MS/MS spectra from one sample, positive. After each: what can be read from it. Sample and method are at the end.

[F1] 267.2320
(81.070 142) = C6H9+, (83.086 167) = C6H11+, (85.065 204) = C5H9O+, (95.086 378) = C7H11+, (107.086 328) = C8H11+, (109.101 999) = C8H13+, (119.086 84) = C9H11+, (121.101 253) = C9H13+, (123.117 407) = C9H15+, (125.096 81) = C8H13O+, (127.112 135) = C8H15O+, (135.117 354) = C10H15+, (137.132 67) = C10H17+, (151.148 88) = C11H19+, (161.133 75), (175.148 96), (191.179 219) = C14H23+ (loss of C3H8O2), (231.211 160) = C17H27+ (loss of 2 H2O)
Call: Ion C17H31O2+, likely [M+H]+ of C17H30O2; structure open. tR 9.6 min.

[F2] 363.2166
(81.070 81) = C6H9+, (107.085 106) = C8H11+, (133.101 102) = C10H13+, (149.096 155) = C10H13O+, (159.117 92) = C12H15+, (161.096 126) = C11H13O+, (171.117 99) = C13H15+, (225.164 87) = C17H21+, (243.174 99) = C17H23O+, (267.174 92) = C19H23O+ (loss of C2H8O4), (271.170 81) = C18H23O2+ (loss of C3H8O3), (285.184 546) = C19H25O2+ (loss of C2H6O3), (299.201 97) = C20H27O2+ (loss of CH2O2 + H2O), (303.192 86), (313.181 111) = C20H25O3+ (loss of CH6O2), (331.190 999) = C20H27O4+ (loss of CH4O), (345.206 738) = C21H29O4+ (loss of H2O), (363.216 305) = C21H31O5+ precursor
Call: Ion formula C21H31O5+; adduct and structure open. tR 9.6 min.

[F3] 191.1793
(83.086 257) = C6H11+, (93.070 172) = C7H9+ (loss of C7H14), (95.086 256) = C7H11+ (loss of C7H12), (105.070 127) = C8H9+ (loss of C6H14), (105.963 144), (107.086 429) = C8H11+ (loss of C6H12), (109.101 334) = C8H13+ (loss of C6H10), (121.101 784) = C9H13+ (loss of C5H10), (133.101 154) = C10H13+ (loss of C4H10), (135.117 961) = C10H15+ (loss of C4H8), (140.030 118), (145.101 279), (149.096 115), (149.132 261) = C11H17+ (loss of C3H6), (150.027 246), (168.025 120), (173.096 286), (191.179 999) = C14H23+ precursor
Call: Ion formula C14H23+; adduct and structure open. tR 9.3 min.

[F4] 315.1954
(95.086 183) = C7H11+, (107.086 206) = C8H11+, (109.101 174) = C8H13+, (119.086 196) = C9H11+, (121.101 242) = C9H13+, (133.101 172) = C10H13+, (157.101 187) = C12H13+, (159.117 196) = C12H15+, (171.117 205) = C13H15+, (195.117 200) = C15H15+, (209.133 206) = C16H17+, (251.179 208) = C19H23+ (loss of CH2O2 + H2O), (255.137 200) = C17H19O2+ (loss of C3H8O), (269.154 392) = C18H21O2+ (loss of C2H6O), (269.190 223) = C19H25O+ (loss of CH2O2), (297.148 305), (297.185 972) = C20H25O2+ (loss of H2O), (315.196 999) = C20H27O3+ precursor
Call: Ion formula C20H27O3+; adduct and structure open. tR 9.2 min.

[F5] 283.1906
(81.070 327) = C6H9+, (91.054 839) = C7H7+, (95.086 365) = C7H11+, (105.070 315) = C8H9+, (107.085 304) = C8H11+, (109.101 757) = C8H13+, (113.096 433) = C7H13O+, (117.070 272) = C9H9+, (131.085 290) = C10H11+, (133.101 654) = C10H13+, (135.081 267) = C9H11O+, (149.096 468) = C10H13O+, (165.128 763) = C11H17O+, (169.122 504) = C10H17O2+, (199.076 444), (219.175 660) = C15H23O+ (loss of CH2O2 + H2O), (247.169 999) = C16H23O2+ (loss of 2 H2O), (265.180 828) = C16H25O3+ (loss of H2O)
Call: Ion C16H27O4+, likely [M+H]+ of C16H26O4; structure open. tR 9.5 min.

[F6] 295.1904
(83.086 102) = C6H11+, (85.028 787) = C4H5O2+, (101.023 381) = C4H5O3+, (119.085 46) = C9H11+, (121.101 74) = C9H13+, (133.101 117) = C10H13+, (137.060 75) = C8H9O2+, (139.112 235) = C9H15O+, (161.096 109) = C11H13O+, (165.055 117) = C9H9O3+, (175.112 344) = C12H15O+, (179.106 85) = C11H15O2+, (193.122 320) = C12H17O2+, (195.174 56) = C13H23O+, (203.106 132), (221.117 999) = C13H17O3+ (loss of C4H10O), (239.128 213) = C13H19O4+ (loss of C4H8), (295.190 209) = C17H27O4+ precursor
Call: Ion C17H27O4+, likely [M+H]+ of C17H26O4; structure open. tR 9.6 min.

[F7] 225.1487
(81.070 37), (83.086 69) = C6H11+, (85.065 112) = C5H9O+, (93.070 60) = C7H9+, (95.086 92) = C7H11+, (107.086 187) = C8H11+, (109.101 289) = C8H13+, (119.086 160) = C9H11+, (121.101 97) = C9H13+, (123.117 88) = C9H15+, (127.112 54) = C8H15O+ (loss of C5H6O2), (133.101 79) = C10H13+ (loss of C3H8O3), (147.117 44) = C11H15+ (loss of C2H6O3), (149.133 999) = C11H17+ (loss of C2H4O3), (167.143 33), (189.164 131), (207.175 49), (225.147 134) = C13H21O3+ precursor
Call: Ion formula C13H21O3+; adduct and structure open. tR 9.5 min.

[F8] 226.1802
(81.070 284) = C6H9+, (83.086 265) = C6H11+, (91.054 109) = C7H7+, (93.070 132) = C7H9+, (95.086 259) = C7H11+, (97.065 78) = C6H9O+, (97.101 193) = C7H13+, (107.086 230) = C8H11+, (111.080 86) = C7H11O+, (121.101 199) = C9H13+, (124.112 94) = C8H14N+, (163.148 370) = C12H19+ (loss of CH5NO2), (173.133 100) = C13H17+ (loss of 2 H2O + NH3), (180.175 843) = C12H22N+ (loss of CH2O2), (181.159 119) = C12H21O+ (loss of CH3NO), (198.185 100), (208.170 88) = C13H22NO+ (loss of H2O), (226.180 999) = C13H24NO2+ precursor
Call: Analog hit: Brassylic acid | O=C(O)CCCCCCCCCCCC(=O)O | [M+H-H2O]+ | delta -0.9840 | +HN -O. 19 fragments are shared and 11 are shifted. Ion formula C13H24NO2+. Probably O replaced by NH (such as acid to amide); the site is not known. Treat the relationship as a lead only. tR 9.1 min.

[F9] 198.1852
(81.070 275) = C6H9+, (83.086 698) = C6H11+, (86.060 123) = C4H8NO+, (91.054 143), (93.070 114) = C7H9+, (95.086 218) = C7H11+, (97.065 217) = C6H9O+, (97.101 503) = C7H13+, (100.076 220) = C5H10NO+ (loss of C7H14), (107.086 307) = C8H11+ (loss of C4H13NO), (109.101 141) = C8H13+ (loss of C4H11NO), (111.081 192) = C7H11O+ (loss of C5H13N), (114.091 227) = C6H12NO+ (loss of C6H12), (121.101 249) = C9H13+ (loss of C3H11NO), (125.096 154) = C8H13O+ (loss of C4H11N), (163.148 819) = C12H19+ (loss of H2O + NH3), (181.159 514) = C12H21O+ (loss of NH3), (198.185 999) = C12H24NO+ precursor
Call: Level 3: related to the [M+H-H2O]+ ion of 3-hydroxylauric acid, CCCCCCCCCC(O)CC(=O)O, with +HN -O (-0.9840 Da). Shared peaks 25, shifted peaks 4. That gives C12H24NO+. Likely change: O replaced by NH (such as acid to amide). tR 9.1 min.

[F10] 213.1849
(81.070 393) = C6H9+, (83.086 275) = C6H11+, (85.065 163) = C5H9O+, (93.070 180) = C7H9+, (95.086 701) = C7H11+, (97.101 248) = C7H13+, (107.086 604) = C8H11+, (109.101 495) = C8H13+, (111.080 172) = C7H11O+, (121.101 847), (123.117 724) = C9H15+ (loss of C4H10O2), (125.096 178) = C8H13O+ (loss of C5H12O), (135.117 531) = C10H15+ (loss of C3H10O2), (137.096 141), (137.133 999) = C10H17+ (loss of C3H8O2), (153.127 151) = C10H17O+ (loss of C3H8O), (177.164 723) = C13H21+ (loss of 2 H2O), (213.183 164) = C13H25O2+ precursor
Call: Ion C13H25O2+, likely [M+H]+ of C13H24O2; structure open. tR 9.2 min.

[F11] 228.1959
(81.070 405) = C6H9+, (83.086 364) = C6H11+, (93.070 120) = C7H9+, (95.085 999) = C7H11+, (97.065 86) = C6H9O+, (97.101 268) = C7H13+, (107.086 79) = C8H11+, (109.101 647) = C8H13+, (111.080 109) = C7H11O+, (119.085 180) = C9H11+, (123.117 84) = C9H15+, (133.101 218) = C10H13+ (loss of C3H13NO2), (147.117 120) = C11H15+ (loss of C2H11NO2), (151.148 107) = C11H19+ (loss of C2H7NO2), (175.148 669) = C13H19+ (loss of 2 H2O + NH3), (193.159 268) = C13H21O+ (loss of H2O + NH3), (211.169 83) = C13H23O2+ (loss of NH3), (228.196 119) = C13H26NO2+ precursor
Call: Ion formula C13H26NO2+; adduct and structure open. Likely class: Fatty Acyls. tR 9.4 min.

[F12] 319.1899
(95.086 89) = C7H11+, (119.086 96) = C9H11+, (133.101 90) = C10H13+, (145.101 91) = C11H13+, (157.101 116) = C12H13+, (159.117 122) = C12H15+, (171.117 143) = C13H15+, (173.132 82), (185.132 109) = C14H17+, (255.175 118) = C18H23O+ (loss of CH2O2 + H2O), (259.133 87) = C16H19O3+ (loss of C3H8O), (259.169 106) = C17H23O2+ (loss of C2H4O2), (261.146 96), (273.185 218) = C18H25O2+ (loss of CH2O2), (283.169 120) = C19H23O2+ (loss of 2 H2O), (301.143 82), (301.180 320) = C19H25O3+ (loss of H2O), (319.189 999) = C19H27O4+ precursor
Call: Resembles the [M+H]+ spectrum of parthenolide (C=C1C(=O)OC2C1CCC(C)=CCCC1(C)OC21, m/z 249.1485); the precursor differs by +C4H6O. (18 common, 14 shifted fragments) Likely C19H26O4, observed as [M+H]+. The scaffold is a hypothesis. tR 9.2 min.

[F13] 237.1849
(95.086 314) = C7H11+, (107.086 371) = C8H11+, (109.101 609) = C8H13+, (111.080 233) = C7H11O+, (121.101 567) = C9H13+, (135.117 195) = C10H15+, (137.096 624) = C9H13O+, (151.112 396) = C10H15O+ (loss of C5H10O), (159.117 165) = C12H15+ (loss of C3H10O2), (161.133 439) = C12H17+ (loss of C3H8O2), (175.148 252) = C13H19+ (loss of C2H6O2), (177.128 292) = C12H17O+ (loss of C3H8O), (177.164 491) = C13H21+ (loss of C2H4O2), (179.143 531) = C12H19O+ (loss of C3H6O), (201.164 212) = C15H21+ (loss of 2 H2O), (209.117 450), (219.174 561) = C15H23O+ (loss of H2O), (237.185 999) = C15H25O2+ precursor
Call: Ion formula C15H25O2+; adduct and structure open. tR 9.3 min.

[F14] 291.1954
(95.086 47) = C7H11+, (107.086 52) = C8H11+, (119.086 55) = C9H11+, (133.101 91) = C10H13+, (157.101 43) = C12H13+, (161.132 45) = C12H17+, (171.117 81) = C13H15+, (175.112 133) = C12H15O+, (203.143 99) = C14H19O+ (loss of C4H8O2), (211.148 67) = C16H19+ (loss of C2H8O3), (213.164 106) = C16H21+ (loss of C2H6O3), (215.143 65) = C15H19O+ (loss of C3H8O2), (229.159 135) = C16H21O+ (loss of C2H6O2), (231.140 59), (231.175 302) = C16H23O+ (loss of C2H4O2), (255.175 144) = C18H23O+ (loss of 2 H2O), (273.185 999) = C18H25O2+ (loss of H2O), (291.195 382) = C18H27O3+ precursor
Call: Ion C18H27O3+, likely [M+H]+ of C18H26O3; structure open. tR 9.1 min.

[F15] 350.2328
(81.070 80) = C6H9+, (113.060 45) = C6H9O2+, (159.117 47) = C12H15+, (173.133 111) = C13H17+, (187.148 67) = C14H19+, (201.128 47) = C14H17O+, (213.128 153), (214.135 72), (215.143 268) = C15H19O+, (251.178 58), (255.175 95) = C18H23O+ (loss of C2H9NO3), (269.190 145) = C19H25O+ (loss of CH7NO3), (273.185 57) = C18H25O2+ (loss of C2H7NO2), (287.200 144) = C19H27O2+ (loss of CH5NO2), (297.185 415) = C20H25O2+ (loss of 2 H2O + NH3), (315.196 999) = C20H27O3+ (loss of H2O + NH3), (333.206 444) = C20H29O4+ (loss of NH3), (350.233 195) = C20H32NO4+ precursor
Call: Ion C20H32NO4+, likely [M+NH4]+ of C20H28O4; structure open. tR 9.5 min.

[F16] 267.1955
(81.070 267) = C6H9+, (83.086 193) = C6H11+, (85.065 297) = C5H9O+, (93.070 170) = C7H9+, (95.086 475) = C7H11+, (97.101 181) = C7H13+, (107.086 215) = C8H11+, (109.101 346) = C8H13+, (119.086 152) = C9H11+, (121.101 235) = C9H13+, (123.081 343) = C8H11O+, (133.101 191) = C10H13+, (137.096 443) = C9H13O+, (147.117 188) = C11H15+, (203.179 195) = C15H23+ (loss of CH2O2 + H2O), (239.201 185) = C15H27O2+ (loss of CO), (249.185 687) = C16H25O2+ (loss of H2O), (267.196 999) = C16H27O3+ precursor
Call: Ion formula C16H27O3+; adduct and structure open. tR 9.3 min.

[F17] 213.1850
(79.054 69) = C6H7+, (81.070 466) = C6H9+, (83.086 143) = C6H11+, (85.065 49) = C5H9O+, (93.070 169) = C7H9+, (95.086 764) = C7H11+, (97.101 90) = C7H13+, (99.080 70) = C6H11O+, (107.086 204) = C8H11+, (109.101 165) = C8H13+, (113.096 61) = C7H13O+, (121.101 274), (123.117 22), (135.117 229) = C10H15+ (loss of C3H10O2), (137.133 84) = C10H17+ (loss of C3H8O2), (149.133 30), (177.164 161) = C13H21+ (loss of 2 H2O), (213.185 999) = C13H25O2+ precursor
Call: Ion C13H25O2+, likely [M+H]+ of C13H24O2; structure open. tR 9.5 min.

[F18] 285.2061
(83.086 170) = C6H11+, (95.086 275) = C7H11+, (97.101 332) = C7H13+, (107.086 135) = C8H11+, (109.101 313) = C8H13+, (111.117 434) = C8H15+, (121.101 159) = C9H13+, (123.117 143) = C9H15+, (137.096 323) = C9H13O+, (147.117 225) = C11H15+, (151.112 169) = C10H15O+, (155.107 280) = C9H15O2+, (163.148 151) = C12H19+, (203.180 514) = C15H23+ (loss of CH6O4), (221.190 999) = C15H25O+ (loss of CH2O2 + H2O), (239.200 136) = C15H27O2+ (loss of CH2O2), (249.185 440) = C16H25O2+ (loss of 2 H2O), (267.196 812) = C16H27O3+ (loss of H2O)
Call: Ion formula C16H29O4+; adduct and structure open. tR 9.3 min.

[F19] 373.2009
(93.070 126) = C7H9+, (107.086 165) = C8H11+, (109.065 362) = C7H9O+, (119.086 169) = C9H11+, (135.080 129) = C9H11O+, (159.117 145) = C12H15+, (171.117 191) = C13H15+, (183.117 129) = C14H15+, (197.133 142) = C15H17+, (199.112 152) = C14H15O+, (213.127 135) = C15H17O+, (267.174 249) = C19H23O+, (299.201 133) = C20H27O2+ (loss of C2H2O3), (309.186 283) = C21H25O2+ (loss of CH2O2 + H2O), (313.179 157) = C20H25O3+ (loss of C2H4O2), (327.196 343) = C21H27O3+ (loss of CH2O2), (355.190 441) = C22H27O4+ (loss of H2O), (373.200 999) = C22H29O5+ precursor
Call: Ion formula C22H29O5+; adduct and structure open. tR 9.2 min.

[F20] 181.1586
(81.070 158) = C6H9+, (83.086 150) = C6H11+ (loss of C6H10O), (93.070 149) = C7H9+ (loss of C5H12O), (95.085 133) = C7H11+ (loss of C5H10O), (97.992 94), (107.086 224) = C8H11+ (loss of C4H10O), (116.002 129), (116.972 200), (121.101 389) = C9H13+ (loss of C3H8O), (123.080 999) = C8H11O+ (loss of C4H10), (123.117 170) = C9H15+ (loss of C3H6O), (135.081 114), (135.117 130) = C10H15+ (loss of C2H6O), (139.988 97), (140.068 165), (163.112 91), (163.148 166) = C12H19+ (loss of H2O), (181.159 252) = C12H21O+ precursor
Call: Ion formula C12H21O+; adduct and structure open. tR 9.2 min.

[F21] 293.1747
(111.044 82) = C6H7O2+, (119.085 45) = C9H11+, (121.063 45), (123.080 62) = C8H11O+, (125.060 48) = C7H9O2+, (149.096 52) = C10H13O+, (153.055 162) = C8H9O3+, (163.112 57) = C11H15O+, (181.050 285) = C9H9O4+, (191.107 223) = C12H15O2+, (195.102 73) = C11H15O3+ (loss of C6H10O), (209.117 728) = C12H17O3+ (loss of C5H8O), (219.102 154) = C13H15O3+ (loss of C4H10O), (237.112 999) = C13H17O4+ (loss of C4H8), (247.170 48) = C16H23O2+ (loss of CH2O2), (265.180 55) = C16H25O3+ (loss of CO), (275.164 72) = C17H23O3+ (loss of H2O), (293.175 136) = C17H25O4+ precursor
Call: Ion C17H25O4+, likely [M+H]+ of C17H24O4; structure open. tR 9.3 min.

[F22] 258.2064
(81.070 120) = C6H9+, (83.086 90) = C6H11+, (93.070 51) = C7H9+, (95.085 105) = C7H11+, (97.065 37), (97.101 74) = C7H13+, (107.085 107) = C8H11+, (109.101 30), (111.080 37), (121.101 87) = C9H13+, (131.085 31), (163.148 263) = C12H19+ (loss of C2H9NO3), (173.132 103) = C13H17+ (loss of CH11NO3), (180.174 298) = C12H22N+ (loss of C2H6O3), (181.158 122) = C12H21O+ (loss of C2H7NO2), (198.185 47) = C12H24NO+ (loss of C2H4O2), (208.169 69) = C13H22NO+ (loss of CH6O2), (226.180 999) = C13H24NO2+ (loss of CH4O)
Call: Ion C14H28NO3+, likely [M+H]+ of C14H27NO3; structure open. tR 9.1 min.
Candidates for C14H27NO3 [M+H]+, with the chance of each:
COC(=O)CCCCCCCCCCCC(N)=O (in silico): 9%
14-amino-14-oxotetradecanoic acid, NC(=O)CCCCCCCCCCCCC(=O)O (in silico): 3%
none of these: 88%

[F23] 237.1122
(95.086 229) = C7H11+, (107.086 272) = C8H11+, (109.101 379) = C8H13+, (111.044 222) = C6H7O2+, (111.080 163) = C7H11O+, (121.101 409) = C9H13+, (137.096 422) = C9H13O+, (151.112 291) = C10H15O+ (loss of C3H2O3), (153.055 219) = C8H9O3+ (loss of C5H8O), (161.133 296), (175.148 181), (177.128 222), (177.164 325), (179.143 383), (191.107 174) = C12H15O2+ (loss of CH2O2), (201.164 145), (209.117 999) = C12H17O3+ (loss of CO), (219.175 390)
Call: Ion formula C13H17O4+; adduct and structure open. tR 9.3 min.

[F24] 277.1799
(107.086 12), (159.116 14), (161.096 13), (171.117 13), (171.138 85) = C10H19O2+, (173.133 14), (177.128 16), (179.107 117) = C11H15O2+ (loss of C6H10O), (203.106 15), (217.122 16), (217.159 13), (219.138 27), (231.138 35), (231.175 12), (235.169 999) = C15H23O2+ (loss of C2H2O), (259.133 12), (259.170 22), (277.180 876) = C17H25O3+ precursor
Call: Ion formula C17H25O3+; adduct and structure open. tR 9.1 min.

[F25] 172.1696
(83.086 6), (85.101 10) = C6H13+ (loss of C4H9NO), (86.060 5), (88.076 205) = C4H10NO+ (loss of C6H12), (95.086 7), (100.076 9) = C5H10NO+ (loss of C5H12), (102.091 123) = C5H12NO+ (loss of C5H10), (109.101 7), (116.107 26) = C6H14NO+ (loss of C4H8), (130.122 8), (148.977 7), (172.170 999) = C10H22NO+ precursor
Call: Ion C10H22NO+, likely [M+H]+ of C10H21NO; structure open. tR 9.1 min.
Candidates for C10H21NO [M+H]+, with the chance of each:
Decanamide, CCCCCCCCCC(N)=O: 20%
none of these: 80%

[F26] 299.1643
(81.070 131) = C6H9+, (83.086 121) = C6H11+, (93.070 88) = C7H9+, (95.086 141) = C7H11+, (97.101 130) = C7H13+, (107.086 96) = C8H11+, (109.101 132) = C8H13+, (119.085 117) = C9H11+, (121.101 113) = C9H13+, (133.101 102) = C10H13+, (137.060 562) = C8H9O2+, (147.117 100) = C11H15+, (197.133 87) = C15H17+, (211.149 86) = C16H19+ (loss of C3H4O3), (239.144 92) = C17H19O+ (loss of C2H4O2), (253.159 115) = C18H21O+ (loss of CH2O2), (281.153 161) = C19H21O2+ (loss of H2O), (299.164 999) = C19H23O3+ precursor
Call: Ion formula C19H23O3+; adduct and structure open. tR 9.6 min.

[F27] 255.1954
(95.086 350) = C7H11+, (107.086 416) = C8H11+, (109.101 729) = C8H13+, (113.060 193) = C6H9O2+, (121.101 528) = C9H13+, (123.080 160) = C8H11O+, (135.117 270) = C10H15+, (137.096 283) = C9H13O+, (151.112 195) = C10H15O+, (161.133 284) = C12H17+ (loss of C3H10O3), (175.148 157) = C13H19+ (loss of C2H8O3), (177.128 158) = C12H17O+ (loss of C3H10O2), (177.164 275) = C13H21+ (loss of C2H6O3), (179.143 300) = C12H19O+ (loss of C3H8O2), (191.179 788) = C14H23+ (loss of CH2O2 + H2O), (214.253 755), (219.174 496) = C15H23O+ (loss of 2 H2O), (237.185 999) = C15H25O2+ (loss of H2O)
Call: Ion formula C15H27O3+; adduct and structure open. tR 9.3 min.

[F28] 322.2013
(107.085 42) = C8H11+, (109.065 40), (125.096 22), (137.060 21), (151.075 87) = C9H11O2+, (153.091 79) = C9H13O2+, (159.117 19), (161.060 20), (177.091 32), (179.070 999) = C10H11O3+, (225.091 40), (241.159 18), (245.154 26), (259.170 70) = C17H23O2+ (loss of CH5NO2), (269.153 19), (287.164 106) = C18H23O3+ (loss of H2O + NH3), (305.175 241) = C18H25O4+ (loss of NH3), (322.204 55) = C18H28NO4+ precursor
Call: Ion C18H28NO4+, likely [M+NH4]+ of C18H24O4; structure open. tR 9.1 min.

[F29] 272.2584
(85.101 13), (86.060 39) = C4H8NO+, (95.085 15), (100.076 97) = C5H10NO+, (104.071 155) = C4H10NO2+, (109.101 14), (118.086 11), (121.101 12), (141.091 13), (151.148 13), (195.138 43), (199.096 31), (212.237 42) = C14H30N+ (loss of C2H4O2), (231.136 20), (237.185 20), (254.248 607) = C16H32NO+ (loss of H2O), (255.159 25), (272.259 999) = C16H34NO2+ precursor
Call: Ion C16H34NO2+, likely [M+H]+ of C16H33NO2; structure open. tR 9.1 min.
Candidates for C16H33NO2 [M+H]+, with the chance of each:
CCCCCCCCCCCCN1CCOC(O)C1 (in silico): 11%
none of these: 89%

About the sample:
Source given for the study: environmental samples
MS platform: Q Exactive
Material: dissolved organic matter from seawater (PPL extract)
Extract: solid phase extraction (PPL), methanol
Method: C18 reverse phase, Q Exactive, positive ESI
Dataset: Lab ETNP 2017 and 2018
